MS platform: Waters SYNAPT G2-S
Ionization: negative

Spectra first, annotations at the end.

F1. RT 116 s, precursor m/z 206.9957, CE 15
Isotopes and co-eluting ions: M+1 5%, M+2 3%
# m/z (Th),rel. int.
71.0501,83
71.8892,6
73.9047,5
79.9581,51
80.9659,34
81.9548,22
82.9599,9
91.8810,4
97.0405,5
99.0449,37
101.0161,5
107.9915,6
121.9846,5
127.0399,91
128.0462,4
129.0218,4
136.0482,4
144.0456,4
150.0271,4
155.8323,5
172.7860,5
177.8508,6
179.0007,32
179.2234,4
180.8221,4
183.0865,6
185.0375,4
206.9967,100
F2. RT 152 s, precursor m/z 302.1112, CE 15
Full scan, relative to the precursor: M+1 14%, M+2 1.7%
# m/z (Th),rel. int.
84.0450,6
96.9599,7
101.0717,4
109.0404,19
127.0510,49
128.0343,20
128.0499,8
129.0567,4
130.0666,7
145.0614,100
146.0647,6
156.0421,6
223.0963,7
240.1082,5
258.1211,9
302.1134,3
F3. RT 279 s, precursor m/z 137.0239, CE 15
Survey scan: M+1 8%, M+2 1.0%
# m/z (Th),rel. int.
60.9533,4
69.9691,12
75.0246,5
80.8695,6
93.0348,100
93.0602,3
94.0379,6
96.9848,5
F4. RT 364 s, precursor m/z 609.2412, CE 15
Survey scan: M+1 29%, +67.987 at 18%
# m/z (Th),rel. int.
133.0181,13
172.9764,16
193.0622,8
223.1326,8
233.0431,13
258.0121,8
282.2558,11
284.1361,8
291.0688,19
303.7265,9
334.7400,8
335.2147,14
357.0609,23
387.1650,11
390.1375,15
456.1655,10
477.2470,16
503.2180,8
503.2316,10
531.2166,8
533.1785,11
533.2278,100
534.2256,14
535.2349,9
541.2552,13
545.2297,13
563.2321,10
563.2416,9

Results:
F1 (206.9957): Likely formula C6H8O6S ([M-H]-, ion C6H7O6S-).
Chance of each structure for C6H8O6S [M-H]-: furaneol sulfate, CC1=C(OS(=O)(=O)O)C(=O)C(C)O1, p=0.34; 4.5-Dimethyl-3-hydroxy-2,5-dihydrofuran-2-one sulfate, CC1=C(OS(=O)(=O)O)C(=O)OC1C, p=0.05; something else, p=0.61
Peak assignments: m/z 206.9967 precursor; m/z 179.0007 C5H7O5S- (CO lost); m/z 127.0399 C6H7O3- (SO3 lost); m/z 99.0449 C5H7O2-; m/z 80.9659 HO3S-; m/z 71.0501 C4H7O-
F2 (302.1112): Likely formula C15H17N3O4 ([M-H]-, ion C15H16N3O4-). Class: Carboxylic acids and derivatives. (p = 0.96).
Chance of each structure for C15H17N3O4 [M-H]-: NC(=O)CCC(NC(=O)Cc1cc2ccccc2[nH]1)C(=O)O, p=0.52; indol-3-ylacetylglutamine, NC(=O)CCC(NC(=O)Cc1c[nH]c2ccccc12)C(=O)O, p=0.14; something else, p=0.34
Peak assignments: m/z 302.1134 precursor; m/z 156.0421 C5H6N3O3-; m/z 145.0614 C5H9N2O3-; m/z 130.0666 C9H8N-; m/z 128.0499 C9H6N-; m/z 128.0343 C5H6NO3-; m/z 127.0510 C5H7N2O2-; m/z 109.0404 C5H5N2O-; m/z 84.0450 C4H6NO-
F3 (137.0239): Likely formula C7H6O3 ([M-H]-, ion C7H5O3-). (p = 0.99).
Chance of each structure for C7H6O3 [M-H]-: 4-Hydroxybenzoic acid, O=C(O)c1ccc(O)cc1, p=0.30; Salicylic acid, O=C(O)c1ccccc1O, p=0.07; something else, p=0.63
Peak assignments: m/z 93.0348 C6H5O- (CO2 lost)
F4 (609.2412): The ion is best explained as C33H35F2N2O7-.
Peak assignments: m/z 563.2416 C32H33F2N2O5- (CH2O2 lost); m/z 534.2256 C31H33FNO6- (C2H2FNO lost); m/z 533.1785 C31H27F2O6- (C2H8N2O lost); m/z 223.1326 C13H19O3-
